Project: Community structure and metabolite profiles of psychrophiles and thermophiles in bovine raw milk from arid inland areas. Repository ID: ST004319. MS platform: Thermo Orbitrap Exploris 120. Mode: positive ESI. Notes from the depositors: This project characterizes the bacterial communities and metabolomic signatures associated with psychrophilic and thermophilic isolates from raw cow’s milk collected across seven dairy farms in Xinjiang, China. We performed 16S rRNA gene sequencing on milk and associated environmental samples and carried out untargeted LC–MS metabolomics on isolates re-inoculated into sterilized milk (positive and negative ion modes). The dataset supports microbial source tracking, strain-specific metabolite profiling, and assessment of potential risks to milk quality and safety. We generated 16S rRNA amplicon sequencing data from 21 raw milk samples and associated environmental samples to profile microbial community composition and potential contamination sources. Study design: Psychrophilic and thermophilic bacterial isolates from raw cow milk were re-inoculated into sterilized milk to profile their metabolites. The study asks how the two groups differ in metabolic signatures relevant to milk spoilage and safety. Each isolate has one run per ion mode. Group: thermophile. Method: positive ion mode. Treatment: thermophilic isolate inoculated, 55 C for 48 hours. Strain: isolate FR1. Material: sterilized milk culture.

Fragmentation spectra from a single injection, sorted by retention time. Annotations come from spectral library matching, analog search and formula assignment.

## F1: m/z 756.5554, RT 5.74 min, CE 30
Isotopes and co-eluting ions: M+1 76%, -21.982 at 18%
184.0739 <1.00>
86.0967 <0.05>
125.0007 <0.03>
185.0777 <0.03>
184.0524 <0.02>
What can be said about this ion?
phosphatidylcholine; PC 34:3; C42H78NO8P; [M+H]+.
Peak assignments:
  86.0967 C5H12N+
  184.0739 C5H15NO4P+

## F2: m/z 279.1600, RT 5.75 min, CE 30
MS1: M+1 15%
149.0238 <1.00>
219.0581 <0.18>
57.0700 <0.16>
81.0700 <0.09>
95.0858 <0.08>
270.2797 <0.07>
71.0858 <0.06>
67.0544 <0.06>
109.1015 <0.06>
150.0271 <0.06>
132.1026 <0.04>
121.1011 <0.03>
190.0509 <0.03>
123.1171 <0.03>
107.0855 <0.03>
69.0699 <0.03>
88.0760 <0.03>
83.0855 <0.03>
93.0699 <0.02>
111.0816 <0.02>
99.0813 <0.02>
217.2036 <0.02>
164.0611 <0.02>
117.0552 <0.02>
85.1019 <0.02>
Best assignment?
Formula C16H22O4, ion [M+H]+. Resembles Dibutyl phthalate (CCCCOC(=O)c1ccccc1C(=O)OCCCC) but not peak for peak; possibly an isomer. Could also be Diisobutyl phthalate (CC(C)COC(=O)c1ccccc1C(=O)OCC(C)C).
Peak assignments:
  57.0700 C4H9+
  67.0544 C5H7+
  69.0699 C5H9+
  81.0700 C6H9+
  95.0858 C7H11+
  109.1015 C8H13+
  121.1011 C9H13+
  123.1171 C9H15+
  149.0238 C8H5O3+

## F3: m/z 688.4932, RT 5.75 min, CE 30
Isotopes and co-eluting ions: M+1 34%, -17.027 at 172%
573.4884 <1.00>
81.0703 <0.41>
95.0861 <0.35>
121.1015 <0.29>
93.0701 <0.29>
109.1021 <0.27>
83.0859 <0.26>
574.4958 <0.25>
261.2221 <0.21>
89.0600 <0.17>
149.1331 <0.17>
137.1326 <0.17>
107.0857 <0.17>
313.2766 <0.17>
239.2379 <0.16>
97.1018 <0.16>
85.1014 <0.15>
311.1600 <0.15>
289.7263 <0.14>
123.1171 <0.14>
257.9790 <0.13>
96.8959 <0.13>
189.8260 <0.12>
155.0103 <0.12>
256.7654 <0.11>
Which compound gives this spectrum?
The ion is C37H71NO8P+.
Peak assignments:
  81.0703 C6H9+
  83.0859 C6H11+
  85.1014 C6H13+
  93.0701 C7H9+
  95.0861 C7H11+
  97.1018 C7H13+
  107.0857 C8H11+
  109.1021 C8H13+
  121.1015 C9H13+
  123.1171 C9H15+
  137.1326 C10H17+
  149.1331 C11H17+
  155.0103 C3H8O5P+
  239.2379 C16H31O+
  261.2221 C18H29O+
  313.2766 C22H35N+•

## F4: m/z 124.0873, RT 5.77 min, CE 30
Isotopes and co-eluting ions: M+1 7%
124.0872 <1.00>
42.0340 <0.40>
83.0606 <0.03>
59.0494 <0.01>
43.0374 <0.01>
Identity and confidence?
Ion C6H10N3+, likely [M+H]+ of C6H9N3; structure open.
Peak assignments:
  42.0340 C2H4N+ (loss of C4H6N2)
  83.0606 C4H7N2+ (loss of C2H3N)
  124.0872 C6H10N3+ (precursor)
Candidates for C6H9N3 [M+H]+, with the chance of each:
  0.43 2,4,6-trimethyl-1,3,5-triazine, Cc1nc(C)nc(C)n1
  0.10 3,3'-Iminobispropanenitrile, N#CCCNCCC#N
  0.03 2,5-dimethylpyrimidin-4-amine, Cc1ncc(C)c(N)n1
  0.44 something else

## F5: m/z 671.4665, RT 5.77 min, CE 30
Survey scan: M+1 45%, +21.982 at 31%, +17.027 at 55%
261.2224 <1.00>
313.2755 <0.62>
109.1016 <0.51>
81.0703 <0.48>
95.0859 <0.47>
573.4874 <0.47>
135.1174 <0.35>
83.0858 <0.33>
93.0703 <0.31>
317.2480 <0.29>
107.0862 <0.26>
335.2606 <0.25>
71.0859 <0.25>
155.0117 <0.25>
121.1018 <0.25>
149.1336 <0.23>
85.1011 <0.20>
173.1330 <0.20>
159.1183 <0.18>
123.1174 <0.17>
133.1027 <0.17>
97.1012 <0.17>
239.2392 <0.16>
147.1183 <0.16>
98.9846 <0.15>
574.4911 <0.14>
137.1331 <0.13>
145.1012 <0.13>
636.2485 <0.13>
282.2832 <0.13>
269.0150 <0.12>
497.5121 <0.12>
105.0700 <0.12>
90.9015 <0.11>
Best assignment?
Ion C37H68O8P+, likely [M+H]+ of C37H67O8P; structure open. Likely class: Glycerophospholipids.
Peak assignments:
  71.0859 C5H11+
  81.0703 C6H9+
  83.0858 C6H11+
  85.1011 C6H13+
  93.0703 C7H9+
  95.0859 C7H11+
  97.1012 C7H13+
  98.9846 H4O4P+
  105.0700 C8H9+
  107.0862 C8H11+
  109.1016 C8H13+
  121.1018 C9H13+
  123.1174 C9H15+
  135.1174 C10H15+
  137.1331 C10H17+
  145.1012 C11H13+
  147.1183 C11H15+
  149.1336 C11H17+
  155.0117 C3H8O5P+
  159.1183 C12H15+
  173.1330 C13H17+
  261.2224 C18H29O+
  313.2755 C19H37O3+
  317.2480 C21H33O2+

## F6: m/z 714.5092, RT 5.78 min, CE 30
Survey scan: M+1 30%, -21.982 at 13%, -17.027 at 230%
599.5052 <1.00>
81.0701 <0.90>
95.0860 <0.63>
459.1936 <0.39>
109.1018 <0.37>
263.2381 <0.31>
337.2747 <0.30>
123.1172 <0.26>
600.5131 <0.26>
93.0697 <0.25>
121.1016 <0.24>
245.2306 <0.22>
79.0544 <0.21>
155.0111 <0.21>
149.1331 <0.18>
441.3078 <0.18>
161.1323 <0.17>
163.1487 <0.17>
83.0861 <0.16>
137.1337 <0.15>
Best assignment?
The ion is C39H73NO8P+.
Peak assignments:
  79.0544 C6H7+
  81.0701 C6H9+
  83.0861 C6H11+
  93.0697 C7H9+
  95.0860 C7H11+
  109.1018 C8H13+
  121.1016 C9H13+
  123.1172 C9H15+
  137.1337 C10H17+
  149.1331 C11H17+
  155.0111 C3H8O5P+
  161.1323 C12H17+
  163.1487 C12H19+
  263.2381 C18H31O+
  337.2747 C21H37O3+
  600.5131 C35H71NO4P+

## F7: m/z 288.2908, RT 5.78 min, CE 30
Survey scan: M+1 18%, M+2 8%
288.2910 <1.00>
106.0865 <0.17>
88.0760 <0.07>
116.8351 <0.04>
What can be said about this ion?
The ion is C17H38NO2+.
Peak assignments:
  88.0760 C4H10NO+
  106.0865 C4H12NO2+
  288.2910 C17H38NO2+ (precursor)
Candidates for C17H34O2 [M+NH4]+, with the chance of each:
  0.30 Methyl hexadecanoate, CCCCCCCCCCCCCCCC(=O)OC
  0.16 FA 17:0, CCCCCCCCCCCCCCCCC(=O)O
  0.54 something else

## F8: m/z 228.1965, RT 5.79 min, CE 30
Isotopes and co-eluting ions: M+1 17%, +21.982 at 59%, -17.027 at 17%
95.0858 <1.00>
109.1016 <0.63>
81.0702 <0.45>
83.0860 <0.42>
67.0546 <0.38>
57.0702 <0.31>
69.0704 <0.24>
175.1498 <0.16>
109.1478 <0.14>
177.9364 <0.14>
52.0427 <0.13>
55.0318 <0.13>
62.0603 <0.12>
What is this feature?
Ion C13H26NO2+, likely [M+H]+ of C13H25NO2; structure open.
Peak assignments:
  57.0702 C4H9+
  62.0603 C2H8NO+
  67.0546 C5H7+
  69.0704 C5H9+
  81.0702 C6H9+
  83.0860 C6H11+
  95.0858 C7H11+
  109.1016 C8H13+

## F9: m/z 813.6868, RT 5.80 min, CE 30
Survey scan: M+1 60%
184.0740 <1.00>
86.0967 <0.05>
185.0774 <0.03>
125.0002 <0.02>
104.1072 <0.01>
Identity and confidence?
sphingomyelin; SM 42:2;O2; C47H93N2O6P; [M+H]+. Sum composition; the individual chains are not resolved.
Peak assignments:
  86.0967 C5H12N+
  184.0740 C5H15NO4P+

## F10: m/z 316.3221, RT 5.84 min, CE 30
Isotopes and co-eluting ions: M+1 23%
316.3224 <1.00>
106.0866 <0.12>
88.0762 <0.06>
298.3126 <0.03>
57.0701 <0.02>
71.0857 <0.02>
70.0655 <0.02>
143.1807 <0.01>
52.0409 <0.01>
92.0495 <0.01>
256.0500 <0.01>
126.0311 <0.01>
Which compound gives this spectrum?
The ion is C19H42NO2+.
Peak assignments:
  57.0701 C4H9+
  71.0857 C5H11+
  143.1807 C10H23+
  316.3224 C19H42NO2+ (precursor)

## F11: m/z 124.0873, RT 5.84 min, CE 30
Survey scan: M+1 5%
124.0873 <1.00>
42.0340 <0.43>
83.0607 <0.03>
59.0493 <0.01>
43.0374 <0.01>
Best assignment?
Ion C6H10N3+, likely [M+H]+ of C6H9N3; structure open.
Peak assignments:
  42.0340 C2H4N+ (loss of C4H6N2)
  83.0607 C4H7N2+ (loss of C2H3N)
  124.0873 C6H10N3+ (precursor)
Candidates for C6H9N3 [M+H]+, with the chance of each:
  0.43 2,4,6-trimethyl-1,3,5-triazine, Cc1nc(C)nc(C)n1
  0.10 3,3'-Iminobispropanenitrile, N#CCCNCCC#N
  0.03 2,5-dimethylpyrimidin-4-amine, Cc1ncc(C)c(N)n1
  0.44 something else

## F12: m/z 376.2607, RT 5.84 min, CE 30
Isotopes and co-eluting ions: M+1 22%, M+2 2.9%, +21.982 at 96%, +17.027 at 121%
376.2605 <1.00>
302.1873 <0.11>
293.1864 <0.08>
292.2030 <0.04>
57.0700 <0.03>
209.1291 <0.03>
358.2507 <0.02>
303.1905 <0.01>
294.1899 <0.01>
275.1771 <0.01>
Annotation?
The ion is C21H34N3O3+.
Peak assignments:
  57.0700 C4H9+
  209.1291 C11H17N2O2+
  275.1771 C16H23N2O2+
  292.2030 C16H26N3O2+ (loss of C5H8O)
  293.1864 C16H25N2O3+ (loss of C5H9N)
  302.1873 C17H24N3O2+ (loss of C4H10O)
  358.2507 C21H32N3O2+ (loss of H2O)
  376.2605 C21H34N3O3+ (precursor)

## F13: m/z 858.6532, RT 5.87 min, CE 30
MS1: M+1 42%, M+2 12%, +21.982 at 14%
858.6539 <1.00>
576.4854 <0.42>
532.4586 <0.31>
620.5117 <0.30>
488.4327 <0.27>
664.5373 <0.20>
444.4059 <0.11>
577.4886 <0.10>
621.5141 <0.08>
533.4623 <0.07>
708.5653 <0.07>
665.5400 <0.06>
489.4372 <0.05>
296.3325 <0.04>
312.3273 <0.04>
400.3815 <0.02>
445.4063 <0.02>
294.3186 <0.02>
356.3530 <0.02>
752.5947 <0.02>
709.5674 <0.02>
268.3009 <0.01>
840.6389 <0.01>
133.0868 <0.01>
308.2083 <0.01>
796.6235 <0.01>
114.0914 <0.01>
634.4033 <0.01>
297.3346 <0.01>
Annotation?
Unknown.

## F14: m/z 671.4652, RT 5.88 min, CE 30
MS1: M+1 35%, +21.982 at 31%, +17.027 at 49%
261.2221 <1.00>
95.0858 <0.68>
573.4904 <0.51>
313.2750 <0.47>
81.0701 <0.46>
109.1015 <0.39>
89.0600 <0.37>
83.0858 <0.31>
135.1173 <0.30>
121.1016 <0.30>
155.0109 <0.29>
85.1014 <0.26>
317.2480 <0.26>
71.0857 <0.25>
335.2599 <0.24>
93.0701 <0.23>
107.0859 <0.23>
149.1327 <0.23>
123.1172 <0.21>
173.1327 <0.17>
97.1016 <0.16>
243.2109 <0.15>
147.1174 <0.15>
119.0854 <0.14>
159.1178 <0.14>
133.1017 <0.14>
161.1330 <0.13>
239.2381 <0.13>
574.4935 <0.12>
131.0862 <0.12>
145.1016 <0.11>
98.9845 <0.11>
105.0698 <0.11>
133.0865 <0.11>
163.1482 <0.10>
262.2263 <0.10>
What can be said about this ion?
Ion C37H68O8P+, likely [M+H]+ of C37H67O8P; structure open. Likely class: Glycerophospholipids.
Peak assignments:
  71.0857 C5H11+
  81.0701 C6H9+
  83.0858 C6H11+
  85.1014 C6H13+
  93.0701 C7H9+
  95.0858 C7H11+
  97.1016 C7H13+
  98.9845 H4O4P+
  105.0698 C8H9+
  107.0859 C8H11+
  109.1015 C8H13+
  119.0854 C9H11+
  121.1016 C9H13+
  123.1172 C9H15+
  131.0862 C10H11+
  133.1017 C10H13+
  135.1173 C10H15+
  145.1016 C11H13+
  147.1174 C11H15+
  149.1327 C11H17+
  155.0109 C3H8O5P+
  159.1178 C12H15+
  161.1330 C12H17+
  163.1482 C12H19+
  173.1327 C13H17+
  239.2381 C16H31O+
  243.2109 C18H27+
  261.2221 C18H29O+
  313.2750 C19H37O3+
  317.2480 C21H33O2+
  335.2599 C21H35O3+
  573.4904 C37H65O4+ (loss of H3PO4)

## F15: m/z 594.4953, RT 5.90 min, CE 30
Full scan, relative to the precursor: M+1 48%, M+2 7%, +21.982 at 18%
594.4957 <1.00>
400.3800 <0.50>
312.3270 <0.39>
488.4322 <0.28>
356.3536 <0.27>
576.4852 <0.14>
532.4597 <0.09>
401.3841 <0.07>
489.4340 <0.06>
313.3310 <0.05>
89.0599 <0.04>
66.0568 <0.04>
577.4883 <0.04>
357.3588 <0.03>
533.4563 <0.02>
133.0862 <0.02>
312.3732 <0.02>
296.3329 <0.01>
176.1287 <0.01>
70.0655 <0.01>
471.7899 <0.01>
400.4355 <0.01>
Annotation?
Level 4: C32H67NO8 | [M+H]+.
Peak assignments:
  312.3270 C20H42NO+
  356.3536 C22H46NO2+
  400.3800 C24H50NO3+
  488.4322 C28H58NO5+
  532.4597 C30H62NO6+ (loss of C2H6O2)
  576.4852 C32H66NO7+ (loss of H2O)
  594.4957 C32H68NO8+ (precursor)

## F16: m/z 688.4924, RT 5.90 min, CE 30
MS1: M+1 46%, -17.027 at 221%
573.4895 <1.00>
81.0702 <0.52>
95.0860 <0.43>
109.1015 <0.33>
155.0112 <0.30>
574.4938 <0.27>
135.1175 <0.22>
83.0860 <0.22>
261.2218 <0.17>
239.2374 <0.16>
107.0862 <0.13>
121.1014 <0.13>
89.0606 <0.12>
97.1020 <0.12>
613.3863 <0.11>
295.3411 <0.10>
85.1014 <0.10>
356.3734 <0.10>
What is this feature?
The ion is C37H71NO8P+.
Peak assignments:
  81.0702 C6H9+
  83.0860 C6H11+
  85.1014 C6H13+
  95.0860 C7H11+
  97.1020 C7H13+
  107.0862 C8H11+
  109.1015 C8H13+
  121.1014 C9H13+
  135.1175 C10H15+
  155.0112 C3H8O5P+
  239.2374 C16H31O+
  261.2218 C18H29O+

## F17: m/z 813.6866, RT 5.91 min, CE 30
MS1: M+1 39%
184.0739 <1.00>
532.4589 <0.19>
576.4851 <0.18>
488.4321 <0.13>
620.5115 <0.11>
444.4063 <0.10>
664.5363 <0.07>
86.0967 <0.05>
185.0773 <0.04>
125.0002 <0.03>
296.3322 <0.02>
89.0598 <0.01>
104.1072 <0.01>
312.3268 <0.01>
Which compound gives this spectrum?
Fragments are those of a sphingomyelin. Mass fits SM 42:2;O2, C47H93N2O6P, as [M+H]+. Only the total of carbons and double bonds is known.
Peak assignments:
  86.0967 C5H12N+
  184.0739 C5H15NO4P+

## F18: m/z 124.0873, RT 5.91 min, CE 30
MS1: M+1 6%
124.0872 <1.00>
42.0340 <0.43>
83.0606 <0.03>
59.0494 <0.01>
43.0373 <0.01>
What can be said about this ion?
Ion C6H10N3+, likely [M+H]+ of C6H9N3; structure open.
Peak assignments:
  42.0340 C2H4N+ (loss of C4H6N2)
  83.0606 C4H7N2+ (loss of C2H3N)
  124.0872 C6H10N3+ (precursor)
Candidates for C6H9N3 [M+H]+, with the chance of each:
  0.43 2,4,6-trimethyl-1,3,5-triazine, Cc1nc(C)nc(C)n1
  0.10 3,3'-Iminobispropanenitrile, N#CCCNCCC#N
  0.03 2,5-dimethylpyrimidin-4-amine, Cc1ncc(C)c(N)n1
  0.44 something else
